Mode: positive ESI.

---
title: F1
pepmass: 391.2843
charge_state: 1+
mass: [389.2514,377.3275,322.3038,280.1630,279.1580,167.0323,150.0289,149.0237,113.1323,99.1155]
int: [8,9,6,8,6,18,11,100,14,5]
ann: [null,null,null,null,"C16H23O4+",null,null,"C8H5O3+","C8H17+",null]
Assignment: Likely formula C24H38O4 ([M+H]+, ion C24H39O4+). Estimated probability 0.92. Elutes at 8.8 min.

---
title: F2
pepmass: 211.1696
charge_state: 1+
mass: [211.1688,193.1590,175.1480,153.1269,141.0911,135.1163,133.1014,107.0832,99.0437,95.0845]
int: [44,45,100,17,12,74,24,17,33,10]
ann: ["C13H23O2+ precursor","C13H21O+ (H2O lost)","C13H19+ (2 H2O lost)","C10H17O+ (C3H6O lost)","C8H13O2+ (C5H10 lost)","C10H15+ (C3H8O2 lost)","C10H13+ (C3H10O2 lost)",null,"C5H7O2+","C7H11+"]
Assignment: Likely formula C13H22O2 ([M+H]+, ion C13H23O2+). Estimated probability 0.91. Elutes at 4.2 min.

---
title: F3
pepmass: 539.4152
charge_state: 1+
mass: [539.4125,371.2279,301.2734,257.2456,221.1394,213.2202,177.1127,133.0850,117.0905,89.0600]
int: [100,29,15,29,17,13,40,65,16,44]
ann: ["C28H59O9+ precursor","C16H35O9+","C18H37O3+",null,"C10H21O5+","C14H29O+","C8H17O4+","C6H13O3+","C6H13O2+","C4H9O2+"]
Assignment: Likely formula C28H58O9 ([M+H]+, ion C28H59O9+). Estimated probability 0.91. Elutes at 6.9 min.
Ranked candidates for C28H58O9 [M+H]+: Octaethylene glycol monododecyl ether, CCCCCCCCCCCCOCCOCCOCCOCCOCCOCCOCCOCCO: 0.50; not listed: 0.50

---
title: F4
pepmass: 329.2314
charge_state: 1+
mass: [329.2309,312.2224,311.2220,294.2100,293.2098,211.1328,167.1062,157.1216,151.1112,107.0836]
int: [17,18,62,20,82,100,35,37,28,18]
ann: ["C18H33O5+ precursor",null,"C18H31O4+ (H2O lost)",null,"C18H29O3+ (2 H2O lost)","C12H19O3+","C10H15O2+","C9H17O2+","C10H15O+",null]
Assignment: Likely formula C18H32O5 ([M+H]+, ion C18H33O5+). Estimated probability 0.78. Elutes at 4.8 min.

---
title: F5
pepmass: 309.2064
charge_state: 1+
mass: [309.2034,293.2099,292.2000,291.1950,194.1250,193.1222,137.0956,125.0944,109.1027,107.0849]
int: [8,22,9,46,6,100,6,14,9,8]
ann: ["C18H29O4+ precursor",null,null,"C18H27O3+ (H2O lost)",null,"C12H17O2+","C9H13O+",null,null,"C8H11+"]
Assignment: Composition C18H29O4+; not identified further. Estimated probability 1.00. Elutes at 6.1 min.

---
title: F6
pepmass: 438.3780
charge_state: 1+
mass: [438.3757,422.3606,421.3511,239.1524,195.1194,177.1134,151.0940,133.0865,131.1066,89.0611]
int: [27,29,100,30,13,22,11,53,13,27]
ann: ["C23H52NO6+ precursor",null,"C23H49O6+ (NH3 lost)",null,null,null,null,null,"C7H15O2+",null]
Assignment: Likely formula C23H48O6 ([M+NH4]+, ion C23H52NO6+). Likely class: Organooxygen compounds. Estimated probability 0.90. Elutes at 7.3 min.
Ranked candidates for C23H48O6 [M+NH4]+: 2-[2-[2-[2-(2-tridecoxyethoxy)ethoxy]ethoxy]ethoxy]ethanol, CCCCCCCCCCCCCOCCOCCOCCOCCOCCO: 0.37; CCCCCCCCCCC(C)COCCOCCOCCOCCOCCO (in silico): 0.03; not listed: 0.60

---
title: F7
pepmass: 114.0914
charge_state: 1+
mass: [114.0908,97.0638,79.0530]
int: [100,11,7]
ann: ["C6H12NO+ precursor","C6H9O+ (NH3 lost)",null]
Assignment: Composition C6H12NO+; not identified further. Estimated probability 1.00. Elutes at 6.3 min.

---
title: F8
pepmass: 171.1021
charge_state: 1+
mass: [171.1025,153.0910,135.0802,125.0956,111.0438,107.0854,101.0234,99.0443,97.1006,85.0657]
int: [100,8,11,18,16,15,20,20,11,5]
ann: ["C9H15O3+ precursor","C9H13O2+ (H2O lost)","C9H11O+ (2 H2O lost)","C8H13O+ (CH2O2 lost)","C6H7O2+ (C3H8O lost)","C8H11+ (CH2O2 + H2O lost)","C4H5O3+ (C5H10 lost)","C5H7O2+ (C4H8O lost)","C7H13+ (C2H2O3 lost)","C5H9O+ (C4H6O2 lost)"]
Assignment: Composition C9H15O3+; not identified further. Possibly formed in the source. Estimated probability 1.00. Elutes at 4.3 min.

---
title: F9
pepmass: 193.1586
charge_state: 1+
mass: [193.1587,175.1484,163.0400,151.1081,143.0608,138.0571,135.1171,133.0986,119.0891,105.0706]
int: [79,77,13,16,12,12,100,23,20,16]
ann: ["C13H21O+ precursor","C13H19+ (H2O lost)",null,null,null,null,"C10H15+ (C3H6O lost)",null,null,"C8H9+ (C5H12O lost)"]
Assignment: Composition C13H21O+; not identified further. Estimated probability 1.00. Elutes at 4.2 min.
Ranked candidates for C13H20O [M+H]+: Ionone, CC(=O)C=CC1C(C)=CCCC1(C)C: 0.23; beta-ionone, CC(=O)C=CC1=C(C)CCCC1(C)C: 0.16; pseudoionone, CC(=O)C=CC=C(C)CCC=C(C)C: 0.07; 1-methyl-9-propan-2-ylidenebicyclo[3.3.1]nonan-2-one, CC(C)=C1C2CCCC1(C)C(=O)CC2: 0.05; not listed: 0.49

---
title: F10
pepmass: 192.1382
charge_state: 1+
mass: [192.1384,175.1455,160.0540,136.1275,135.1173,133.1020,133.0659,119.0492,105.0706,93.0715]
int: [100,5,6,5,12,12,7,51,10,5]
ann: ["C12H18NO+ precursor",null,null,null,"C10H15+ (C2H3NO lost)","C10H13+ (C2H5NO lost)","C9H9O+ (C3H9N lost)","C8H7O+ (C4H11N lost)","C8H9+ (C4H9NO lost)",null]
Assignment: Composition C12H18NO+; not identified further. Estimated probability 1.00. Elutes at 4.5 min.

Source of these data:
Listed for the study as a whole: Homo sapiens, environmental samples
MS platform: maXis
Preparation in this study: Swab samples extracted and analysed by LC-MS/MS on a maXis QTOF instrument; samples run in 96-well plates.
Material: house wall surface
Title: Amazon skin and environmental samples
